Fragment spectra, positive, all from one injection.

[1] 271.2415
271.2415=1000(precursor) 215.1793=147(C16H23+ (loss of C4H8)) 159.1163=198 147.1163=199 145.1007=179 121.1008=155
119.0849=256(C9H11+ (loss of C11H20)) 107.0851=160(C8H11+ (loss of C12H20)) 105.0694=184(C8H9+ (loss of C12H22)) 95.0850=143(C7H11+ (loss of C13H20))
Best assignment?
The ion is C20H31+. Eluted at 14.7 min.

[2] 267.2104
267.2107=1000(precursor) 213.1631=393(C16H21+ (loss of C4H6)) 199.1471=284 185.1320=497 183.1173=351 171.1164=616
169.1009=412 159.1166=368 157.1003=967 145.1010=692
Annotation?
The ion is C20H27+. Eluted at 14.7 min.

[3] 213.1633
213.1636=1000(precursor) 171.1167=224 159.1163=154 157.1008=333 145.1006=126 143.0847=298
131.0850=107 129.0690=108(C10H9+ (loss of C6H12)) 119.0856=58(C9H11+ (loss of C7H10)) 105.0694=114(C8H9+ (loss of C8H12))
Best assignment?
The ion is C16H21+. Eluted at 13.9 min.

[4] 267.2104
267.2101=538(precursor) 213.1636=843(C16H21+ (loss of C4H6)) 199.1476=421 185.1322=570 171.1166=737 159.1164=586
157.1011=1000 145.1009=851 143.0852=458 105.0693=431(C8H9+ (loss of C12H18))
Annotation?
The ion is C20H27+. Eluted at 14.0 min.

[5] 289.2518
289.2526=392(precursor) 287.2369=318 271.2421=1000(C20H31+ (loss of H2O)) 215.1797=329(C16H23+ (loss of C4H10O)) 161.1326=384(C12H17+ (loss of C8H16O)) 159.1167=473
145.1010=359 127.1114=475 119.0852=473(C9H11+ (loss of C11H22O)) 105.0696=448(C8H9+ (loss of C12H24O))
Identity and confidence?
The ion is C20H33O+. Eluted at 14.8 min.

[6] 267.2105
267.2114=987(precursor) 213.1639=495(C16H21+ (loss of C4H6)) 185.1327=612 183.1169=342 171.1173=753 169.1013=352
159.1171=340 157.1013=1000 145.1010=835 143.0857=471
Annotation?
The ion is C20H27+. Eluted at 14.7 min.

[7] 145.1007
145.1009=1000 143.0847=167 128.0613=357 117.0691=115(C9H9+ (loss of C2H4)) 115.0543=234(C9H7+ (loss of C2H6)) 105.0693=468(C8H9+ (loss of C3H4))
91.0539=76(C7H7+ (loss of C4H6))
Which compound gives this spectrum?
The ion is C11H13+. Eluted at 14.3 min.

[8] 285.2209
285.2204=628(precursor) 283.2048=608 199.1476=257 159.1160=343 157.1009=425 145.1005=1000
143.0848=251 127.1113=396 119.0851=308(C9H11+ (loss of C11H18O)) 105.0692=326(C8H9+ (loss of C12H20O))
Which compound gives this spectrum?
The ion is C20H29O+. Eluted at 14.9 min.

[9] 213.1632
213.1638=1000(precursor) 171.1165=261 159.1165=133 157.1009=428 145.1009=123 143.0851=274
131.0848=122 129.0694=97(C10H9+ (loss of C6H12)) 119.0852=67(C9H11+ (loss of C7H10)) 105.0696=120(C8H9+ (loss of C8H12))
Which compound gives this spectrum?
The ion is C16H21+. Eluted at 13.9 min.

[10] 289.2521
289.2519=343(precursor) 271.2413=1000(C20H31+ (loss of H2O)) 215.1789=319(C16H23+ (loss of C4H10O)) 161.1321=320(C12H17+ (loss of C8H16O)) 159.1164=362 119.0850=320(C9H11+ (loss of C11H22O))
109.1007=287(C8H13+ (loss of C12H20O)) 107.0850=291(C8H11+ (loss of C12H22O)) 105.0692=301(C8H9+ (loss of C12H24O)) 81.0692=232(C6H9+)
Identity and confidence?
The ion is C20H33O+. Eluted at 14.9 min.

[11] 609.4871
288.2400=194 287.2369=1000(C20H31O+) 269.2262=447(C20H29+) 213.1637=103(C16H21+) 185.1323=118 159.1165=173
157.1010=139 145.1008=159 127.1113=437 119.0851=104(C9H11+)
What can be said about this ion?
The ion is C40H65O4+. Class: Prenol lipids. Eluted at 14.3 min.

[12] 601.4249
601.4227=1000(precursor) 583.4125=289(C40H55O3+ (loss of H2O)) 541.4022=316(C38H53O2+ (loss of C2H4O2)) 283.2053=458(C20H27O+) 257.1898=319(C18H25O+) 183.1163=225
157.1004=231 145.1010=198 127.1113=513 109.1007=237(C8H13+)
Which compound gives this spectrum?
The ion is C40H57O4+. Eluted at 14.6 min.

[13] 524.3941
524.3937=1000(precursor) 522.3782=366 236.1492=236(C10H22NO5+) 144.1014=132(C7H14NO2+) 121.1006=22 107.0855=27(C8H11+)
100.1114=112(C6H14N+) 95.0855=43(C7H11+) 93.0695=59(C7H9+) 81.0693=36(C6H9+)
Best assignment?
[M+H]+ of LDGTS 20:3, C30H53NO6 (rule-based lipid annotation). The chain is known only by its carbons and double bonds. Eluted at 14.3 min.

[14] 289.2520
289.2524=354(precursor) 271.2419=1000(C20H31+ (loss of H2O)) 215.1795=311(C16H23+ (loss of C4H10O)) 161.1324=306(C12H17+ (loss of C8H16O)) 159.1167=366 119.0853=348(C9H11+ (loss of C11H22O))
109.1008=270(C8H13+ (loss of C12H20O)) 107.0852=290(C8H11+ (loss of C12H22O)) 105.0696=323(C8H9+ (loss of C12H24O)) 81.0694=244(C6H9+)
Which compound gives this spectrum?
The ion is C20H33O+. Eluted at 14.8 min.

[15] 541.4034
541.4030=876(precursor) 285.2214=340(C20H29O+) 257.1896=1000(C18H25O+) 239.1794=254(C18H23+) 197.1317=153 183.1165=217
171.1169=228 157.1003=178 145.1009=428 127.1115=303
Identity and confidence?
The ion is best explained as C38H53O2+. Eluted at 14.8 min.

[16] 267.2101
267.2115=386(precursor) 213.1640=834(C16H21+ (loss of C4H6)) 185.1325=646 171.1163=776 159.1164=673 157.1008=1000
145.1014=820 143.0850=461 119.0851=458(C9H11+ (loss of C11H16)) 105.0695=450(C8H9+ (loss of C12H18))
What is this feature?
The ion is C20H27+. Eluted at 14.0 min.

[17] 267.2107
267.2115=652(precursor) 213.1639=758(C16H21+ (loss of C4H6)) 185.1326=577 171.1169=713 159.1169=593 157.1011=1000
145.1010=789 143.0852=455 119.0857=463(C9H11+ (loss of C11H16)) 105.0694=417(C8H9+ (loss of C12H18))
Best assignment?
The ion is C20H27+. Eluted at 14.1 min.

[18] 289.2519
289.2522=386(precursor) 271.2423=1000(C20H31+ (loss of H2O)) 215.1795=341(C16H23+ (loss of C4H10O)) 161.1325=348(C12H17+ (loss of C8H16O)) 159.1165=488 127.1114=395
119.0854=437(C9H11+ (loss of C11H22O)) 109.1009=356(C8H13+ (loss of C12H20O)) 107.0852=333(C8H11+ (loss of C12H22O)) 105.0695=410(C8H9+ (loss of C12H24O))
Identity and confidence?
The ion is C20H33O+. Eluted at 14.8 min.

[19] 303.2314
303.2323=782(precursor) 301.2165=748 285.2210=603(C20H29O+ (loss of H2O)) 159.1166=648 157.1004=492 145.1013=1000
127.1113=736 119.0850=555(C9H11+ (loss of C11H20O2)) 105.0695=633(C8H9+ (loss of C12H22O2)) 81.0693=482(C6H9+)
Annotation?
The ion is C20H31O2+. Eluted at 14.8 min.

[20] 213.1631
213.1639=1000(precursor) 171.1172=256 159.1167=168 157.1009=392 145.1010=136 143.0851=357
131.0856=116 129.0692=123(C10H9+ (loss of C6H12)) 119.0852=94(C9H11+ (loss of C7H10)) 105.0692=106(C8H9+ (loss of C8H12))
Annotation?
The ion is C16H21+. Eluted at 13.9 min.

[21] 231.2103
231.2109=1000(precursor) 175.1478=235(C13H19+ (loss of C4H8)) 161.1325=161(C12H17+ (loss of C5H10)) 149.1323=336(C11H17+ (loss of C6H10)) 135.1170=261(C10H15+ (loss of C7H12)) 121.1010=228
107.0854=241(C8H11+ (loss of C9H16)) 95.0849=212(C7H11+ (loss of C10H16)) 93.0696=219(C7H9+ (loss of C10H18)) 81.0695=200(C6H9+ (loss of C11H18))
Identity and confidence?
The ion is C17H27+. Eluted at 14.8 min.

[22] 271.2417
271.2422=1000(precursor) 269.2270=259 159.1167=253 147.1170=270 145.1013=306 121.1008=201
119.0854=367(C9H11+ (loss of C11H20)) 107.0853=230(C8H11+ (loss of C12H20)) 105.0695=264(C8H9+ (loss of C12H22)) 95.0852=218(C7H11+ (loss of C13H20))
What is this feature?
The ion is C20H31+. Eluted at 14.7 min.

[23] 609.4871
288.2400=188 287.2368=1000(C20H31O+) 269.2261=431(C20H29+) 213.1634=95(C16H21+) 185.1323=102 159.1164=152
157.1008=120 145.1008=148 127.1112=398 119.0850=88(C9H11+)
What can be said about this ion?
The ion is C40H65O4+. Class: Prenol lipids. Eluted at 14.3 min.

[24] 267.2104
267.2111=514(precursor) 213.1642=686(C16H21+ (loss of C4H6)) 185.1326=553 171.1169=646 159.1169=500 157.1013=1000
145.1011=842 143.0854=406 119.0857=417(C9H11+ (loss of C11H16)) 105.0697=376(C8H9+ (loss of C12H18))
Identity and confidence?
The ion is C20H27+. Eluted at 14.1 min.

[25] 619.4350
619.4341=1000(precursor) 601.4232=736(C40H57O4+ (loss of H2O)) 559.4132=448(C38H55O3+ (loss of C2H4O2)) 541.4037=254(C38H53O2+ (loss of C2H6O3)) 301.2157=214(C20H29O2+) 283.2053=226(C20H27O+)
257.1897=302(C18H25O+) 183.1160=200 127.1113=481 109.1004=285(C8H13+)
Annotation?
The ion is C40H59O5+. Class: Prenol lipids. Eluted at 14.6 min.

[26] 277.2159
277.2159=1000(precursor) 163.1473=99(C12H19+ (loss of C6H10O2)) 149.1324=116(C11H17+ (loss of C7H12O2)) 135.1168=167(C10H15+ (loss of C8H14O2)) 121.1006=211 107.0848=191(C8H11+ (loss of C10H18O2))
93.0697=296(C7H9+ (loss of C11H20O2)) 79.0539=151(C6H7+ (loss of C12H22O2)) 67.0534=51(C5H7+)
What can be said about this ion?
The ion is C18H29O2+. Class: Fatty Acyls. Eluted at 14.4 min.

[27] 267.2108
267.2105=377(precursor) 213.1637=517(C16H21+ (loss of C4H6)) 199.1485=320 185.1324=571 171.1169=732 159.1164=382
157.1010=1000 145.1008=897 143.0854=417 105.0693=250(C8H9+ (loss of C12H18))
Annotation?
The ion is C20H27+. Eluted at 14.5 min.

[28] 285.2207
285.2216=754(precursor) 269.2263=357 199.1480=463 171.1168=329 159.1165=705 157.1009=624
145.1009=1000 127.1114=511 119.0853=415(C9H11+ (loss of C11H18O)) 105.0694=486(C8H9+ (loss of C12H20O))
Best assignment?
The ion is C20H29O+. Eluted at 13.9 min.

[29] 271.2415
271.2416=1000(precursor) 159.1163=182 147.1165=225 145.1007=205 121.1007=151 119.0850=292(C9H11+ (loss of C11H20))
109.1004=145(C8H13+ (loss of C12H18)) 107.0851=166(C8H11+ (loss of C12H20)) 105.0694=211(C8H9+ (loss of C12H22)) 95.0852=153(C7H11+ (loss of C13H20))
What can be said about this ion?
The ion is C20H31+. Eluted at 14.7 min.

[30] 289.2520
289.2523=362(precursor) 271.2418=1000(C20H31+ (loss of H2O)) 215.1791=336(C16H23+ (loss of C4H10O)) 161.1322=361(C12H17+ (loss of C8H16O)) 159.1166=477 127.1113=308
119.0851=433(C9H11+ (loss of C11H22O)) 109.1009=320(C8H13+ (loss of C12H20O)) 107.0851=327(C8H11+ (loss of C12H22O)) 105.0694=412(C8H9+ (loss of C12H24O))
Annotation?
The ion is C20H33O+. Eluted at 14.8 min.

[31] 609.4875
288.2401=179 287.2368=1000(C20H31O+) 269.2262=503(C20H29+) 213.1636=101(C16H21+) 185.1320=115 159.1163=159
157.1008=131 145.1007=167 127.1113=416 119.0851=96(C9H11+)
Identity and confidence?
The ion is C40H65O4+. Class: Prenol lipids. Eluted at 14.3 min.

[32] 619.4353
619.4334=1000(precursor) 601.4238=692(C40H57O4+ (loss of H2O)) 559.4124=422(C38H55O3+ (loss of C2H4O2)) 541.4030=226(C38H53O2+ (loss of C2H6O3)) 301.2160=271(C20H29O2+) 283.2054=294(C20H27O+)
257.1902=318(C18H25O+) 145.1006=229 127.1114=511 109.1005=384(C8H13+)
Annotation?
The ion is C40H59O5+. Class: Prenol lipids. Eluted at 14.6 min.

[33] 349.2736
349.2736=1000(precursor) 317.2458=52(C21H33O2+ (loss of CH4O)) 179.1428=743(C12H19O+ (loss of C10H18O2)) 147.1175=50 135.0808=60(C9H11O+) 123.0799=324(C8H11O+)
119.0853=88(C9H11+) 109.0647=104(C7H9O+) 95.0850=73(C7H11+) 81.0692=66(C6H9+)
Identity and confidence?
The ion is C22H37O3+. Eluted at 14.2 min.

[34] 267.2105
267.2106=705(precursor) 213.1634=635(C16H21+ (loss of C4H6)) 199.1479=414 185.1323=563 171.1167=771 159.1167=526
157.1007=1000 145.1007=822 143.0847=458 119.0845=383(C9H11+ (loss of C11H16))
Which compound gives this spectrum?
The ion is C20H27+. Eluted at 14.1 min.

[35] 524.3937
524.3937=1000(precursor) 522.3782=286 236.1494=211(C10H22NO5+) 144.1016=119(C7H14NO2+) 135.1166=15(C10H15+) 119.0851=17(C9H11+)
107.0851=28(C8H11+) 100.1120=95(C6H14N+) 93.0694=49(C7H9+) 79.0538=27(C6H7+)
Annotation?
Lipid: LDGTS 20:3 (C30H53NO6, [M+H]+). The chain is known only by its carbons and double bonds. Eluted at 14.3 min.

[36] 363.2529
303.2318=203(C20H31O2+ (loss of C2H4O2)) 285.2214=841(C20H29O+ (loss of C2H6O3)) 199.1483=455 171.1170=129 159.1168=490 157.1012=343
145.1007=475 143.0856=140 127.1115=1000 81.0698=127(C6H9+)
Best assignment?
The ion is C22H35O4+. Eluted at 14.0 min.

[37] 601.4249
601.4232=1000(precursor) 583.4133=288(C40H55O3+ (loss of H2O)) 541.4022=269(C38H53O2+ (loss of C2H4O2)) 283.2047=434(C20H27O+) 257.1894=307(C18H25O+) 239.1791=182(C18H23+)
183.1159=227 157.1006=233 127.1111=476 109.1004=230(C8H13+)
What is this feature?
The ion is C40H57O4+. Eluted at 14.7 min.

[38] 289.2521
289.2523=376(precursor) 271.2416=1000(C20H31+ (loss of H2O)) 215.1794=330(C16H23+ (loss of C4H10O)) 161.1322=318(C12H17+ (loss of C8H16O)) 159.1165=345 119.0852=312(C9H11+ (loss of C11H22O))
109.1008=288(C8H13+ (loss of C12H20O)) 107.0851=295(C8H11+ (loss of C12H22O)) 105.0694=305(C8H9+ (loss of C12H24O)) 81.0694=240(C6H9+)
What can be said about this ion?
The ion is C20H33O+. Eluted at 14.9 min.

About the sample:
Source: Dictyota pinnatifida
MS platform: impact II
Preparation in this study: Organic extracts (MeOH; BuOH and EtOAc fractions of Dichothrix) analyzed by LC-MS/MS on a Bruker impact II.
Dataset: Sea Urchin Feeding studies
